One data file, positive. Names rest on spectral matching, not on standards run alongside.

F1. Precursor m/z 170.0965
170.096/999 <precursor>
159.832/32
159.194/35
100.921/36
93.058/120 <C6H7N+•>
92.050/121 <C6H6N+ (loss of C6H6)>
ID: Composition C12H12N+; not identified further. Likely class: Benzene and substituted derivatives. Confidence 1.00. Eluted at 416 s.

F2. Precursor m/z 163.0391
163.039/999 <precursor>
135.044/102 <C8H7O2+ (loss of CO)>
133.029/127 <C8H5O2+ (loss of CH2O)>
95.050/77
79.055/43 <C6H7+ (loss of C3O3)>
ID: Likely formula C9H6O3 ([M+H]+, ion C9H7O3+). Confidence 0.91. Eluted at 418 s.
Chance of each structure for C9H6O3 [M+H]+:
  4-Methylphthalic anhydride, Cc1ccc2c(c1)C(=O)OC2=O (42%)
  5-methyl-1-benzofuran-2,3-dione, Cc1ccc2c(c1)C(=O)C(=O)O2 (7%)
  7-methyl-1-benzofuran-2,3-dione, Cc1cccc2c1OC(=O)C2=O (3%)
  something else (48%)

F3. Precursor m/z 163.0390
163.039/999 <precursor>
135.045/124 <C8H7O2+ (loss of CO)>
133.029/114 <C8H5O2+ (loss of CH2O)>
104.125/31
91.998/37
79.055/40 <C6H7+ (loss of C3O3)>
ID: Likely formula C9H6O3 ([M+H]+, ion C9H7O3+). Confidence 0.95. Eluted at 421 s.
Chance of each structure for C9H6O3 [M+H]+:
  4-Methylphthalic anhydride, Cc1ccc2c(c1)C(=O)OC2=O (48%)
  2-methyl-1-benzofuran-4,5-dione, Cc1cc2c(o1)C=CC(=O)C2=O (14%)
  3-methyl-1-benzofuran-2,6-dione, CC1=C2C=CC(=O)C=C2OC1=O (14%)
  something else (24%)

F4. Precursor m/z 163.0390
163.039/999 <precursor>
135.044/160 <C8H7O2+ (loss of CO)>
133.028/101 <C8H5O2+ (loss of CH2O)>
103.932/39
95.050/58
84.960/49
ID: Likely formula C9H6O3 ([M+H]+, ion C9H7O3+). Confidence 0.94. Eluted at 424 s.
Chance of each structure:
  4-Methylphthalic anhydride, Cc1ccc2c(c1)C(=O)OC2=O as [M+H]+ (42%)
  3-hydroxy-4-methoxy-3H-2-benzofuran-1-one, COc1cccc2c1C(O)OC2=O as [M+H-H2O]+ (8%)
  3-methyl-1-benzofuran-2,6-dione, CC1=C2C=CC(=O)C=C2OC1=O as [M+H]+ (6%)
  something else (44%)

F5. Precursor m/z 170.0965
170.096/999 <precursor>
108.848/35
93.058/125 <C6H7N+•>
92.050/100 <C6H6N+ (loss of C6H6)>
53.009/38
ID: Composition C12H12N+; not identified further. Likely class: Benzene and substituted derivatives. Confidence 1.00. Eluted at 431 s.

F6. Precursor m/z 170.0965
170.096/999 <precursor>
93.058/102 <C6H7N+•>
92.050/132 <C6H6N+ (loss of C6H6)>
58.988/33
ID: Composition C12H12N+; not identified further. Confidence 1.00. Eluted at 434 s.

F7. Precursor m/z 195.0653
163.039/999 <C9H7O3+ (loss of CH4O)>
136.047/117
135.044/67 <C8H7O2+ (loss of C2H4O2)>
62.050/28
58.066/61
ID: Likely formula C10H10O4 ([M+H]+, ion C10H11O4+). Confidence 0.98. Eluted at 441 s.
Chance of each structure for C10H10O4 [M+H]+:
  Methyl 2,5-dihydroxycinnamate, COC(=O)C=Cc1cc(O)ccc1O (30%)
  Methyl caffeate, COC(=O)C=Cc1ccc(O)c(O)c1 (10%)
  Dimethyl phthalate, COC(=O)c1ccccc1C(=O)OC (7%)
  something else (53%)

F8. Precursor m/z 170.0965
170.096/999 <precursor>
154.956/49
93.058/123 <C6H7N+•>
92.050/130 <C6H6N+ (loss of C6H6)>
60.965/38
ID: Composition C12H12N+; not identified further. Likely class: Benzene and substituted derivatives. Confidence 1.00. Eluted at 449 s.

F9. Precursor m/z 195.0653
163.039/999 <C9H7O3+ (loss of CH4O)>
136.048/139
135.044/77 <C8H7O2+ (loss of C2H4O2)>
ID: Likely formula C10H10O4 ([M+H]+, ion C10H11O4+). Confidence 0.98. Eluted at 450 s.
Chance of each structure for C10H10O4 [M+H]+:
  Methyl 2,5-dihydroxycinnamate, COC(=O)C=Cc1cc(O)ccc1O (30%)
  Methyl caffeate, COC(=O)C=Cc1ccc(O)c(O)c1 (10%)
  Dimethyl phthalate, COC(=O)c1ccccc1C(=O)OC (7%)
  something else (53%)

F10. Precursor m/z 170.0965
170.096/999 <precursor>
114.106/36
112.858/35
97.980/32
93.058/133 <C6H7N+•>
92.050/119 <C6H6N+ (loss of C6H6)>
ID: Composition C12H12N+; not identified further. Likely class: Benzene and substituted derivatives. Confidence 1.00. Eluted at 452 s.

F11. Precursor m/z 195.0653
163.039/999 <C9H7O3+ (loss of CH4O)>
136.047/126
135.044/57 <C8H7O2+ (loss of C2H4O2)>
58.066/53
52.929/37
ID: Likely formula C10H10O4 ([M+H]+, ion C10H11O4+). Confidence 0.98. Eluted at 456 s.
Chance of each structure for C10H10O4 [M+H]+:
  Methyl 2,5-dihydroxycinnamate, COC(=O)C=Cc1cc(O)ccc1O (30%)
  Methyl caffeate, COC(=O)C=Cc1ccc(O)c(O)c1 (10%)
  Dimethyl phthalate, COC(=O)c1ccccc1C(=O)OC (7%)
  something else (53%)

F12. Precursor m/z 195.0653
163.039/999 <C9H7O3+ (loss of CH4O)>
136.048/120
135.045/92 <C8H7O2+ (loss of C2H4O2)>
89.060/42
80.996/34
71.908/38
58.066/39
ID: Likely formula C10H10O4 ([M+H]+, ion C10H11O4+). Confidence 0.98. Eluted at 459 s.
Chance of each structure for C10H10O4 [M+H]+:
  Methyl 2,5-dihydroxycinnamate, COC(=O)C=Cc1cc(O)ccc1O (30%)
  Methyl caffeate, COC(=O)C=Cc1ccc(O)c(O)c1 (10%)
  Dimethyl phthalate, COC(=O)c1ccccc1C(=O)OC (7%)
  something else (53%)

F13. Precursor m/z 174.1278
174.128/999 <precursor>
159.105/68 <C11H13N+•>
132.081/199 <C9H10N+ (loss of C3H6)>
54.054/51
ID: Likely formula C12H15N ([M+H]+, ion C12H16N+). Confidence 0.97. Eluted at 464 s.
Chance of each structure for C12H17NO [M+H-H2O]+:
  Pentedrone, CCCC(NC)C(=O)c1ccccc1 (14%)
  something else (86%)

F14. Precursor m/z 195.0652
163.039/999 <C9H7O3+ (loss of CH4O)>
136.048/212
135.045/68 <C8H7O2+ (loss of C2H4O2)>
ID: Likely formula C10H10O4 ([M+H]+, ion C10H11O4+). Confidence 0.98. Eluted at 465 s.
Chance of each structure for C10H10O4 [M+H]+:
  Methyl 2,5-dihydroxycinnamate, COC(=O)C=Cc1cc(O)ccc1O (30%)
  Methyl caffeate, COC(=O)C=Cc1ccc(O)c(O)c1 (10%)
  Dimethyl phthalate, COC(=O)c1ccccc1C(=O)OC (7%)
  something else (53%)

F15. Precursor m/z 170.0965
170.096/999 <precursor>
93.058/143 <C6H7N+•>
92.050/132 <C6H6N+ (loss of C6H6)>
67.024/30
64.014/28
ID: Composition C12H12N+; not identified further. Likely class: Benzene and substituted derivatives. Confidence 1.00. Eluted at 482 s.

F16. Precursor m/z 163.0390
163.039/999 <precursor>
135.044/115 <C8H7O2+ (loss of CO)>
133.028/126 <C8H5O2+ (loss of CH2O)>
126.908/22
77.043/19
57.071/22
ID: Composition C9H7O3+; not identified further. Confidence 1.00. Eluted at 502 s.
Chance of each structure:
  3-hydroxy-4-methoxy-3H-2-benzofuran-1-one, COc1cccc2c1C(O)OC2=O as [M+H-H2O]+ (28%)
  3-hydroxy-1-benzofuran-6-carbaldehyde, O=Cc1ccc2c(O)coc2c1 as [M+H]+ (3%)
  something else (69%)

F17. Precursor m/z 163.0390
163.039/999 <precursor>
135.044/112 <C8H7O2+ (loss of CO)>
133.028/146 <C8H5O2+ (loss of CH2O)>
95.050/55
79.055/45 <C6H7+ (loss of C3O3)>
53.039/22
ID: [M+H]+ of 4-Methylphthalic anhydride (C9H6O3); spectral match. Cc1ccc2c(c1)C(=O)OC2=O. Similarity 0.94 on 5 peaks. Eluted at 507 s.

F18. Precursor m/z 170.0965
170.096/999 <precursor>
150.852/13
107.990/15
93.058/107 <C6H7N+•>
92.050/114 <C6H6N+ (loss of C6H6)>
88.076/15
74.930/15
ID: Composition C12H12N+; not identified further. Likely class: Benzene and substituted derivatives. Confidence 1.00. Eluted at 512 s.

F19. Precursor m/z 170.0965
170.096/999 <precursor>
153.069/20 <C12H9+ (loss of NH3)>
127.892/15
93.058/146 <C6H7N+•>
92.050/117 <C6H6N+ (loss of C6H6)>
ID: Composition C12H12N+; not identified further. Likely class: Benzene and substituted derivatives. Confidence 1.00. Eluted at 514 s.

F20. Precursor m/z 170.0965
170.096/999 <precursor>
154.839/30
139.132/31
106.046/39
93.058/116 <C6H7N+•>
92.050/123 <C6H6N+ (loss of C6H6)>
ID: Composition C12H12N+; not identified further. Likely class: Benzene and substituted derivatives. Confidence 1.00. Eluted at 523 s.

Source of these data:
Mass spectrometer: orbitrap Q-Exactive focus
Run type: blank
Data set: 2107 absorption Pueraria montana lobata
